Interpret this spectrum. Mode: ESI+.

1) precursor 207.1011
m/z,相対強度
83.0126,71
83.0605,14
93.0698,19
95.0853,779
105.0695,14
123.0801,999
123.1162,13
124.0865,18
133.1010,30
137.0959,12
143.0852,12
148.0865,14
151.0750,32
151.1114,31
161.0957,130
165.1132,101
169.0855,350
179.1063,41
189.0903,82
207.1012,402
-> The ion is C12H15O3+. Eluted at 683 s.
Assigned peaks: 83.0126 C4H3O2+; 95.0853 C7H11+; 123.0801 C8H11O+; 161.0957 C11H13O+; 169.0855 C9H13O3+; 179.1063 C11H15O2+; 189.0903 C12H13O2+; 207.1012 precursor
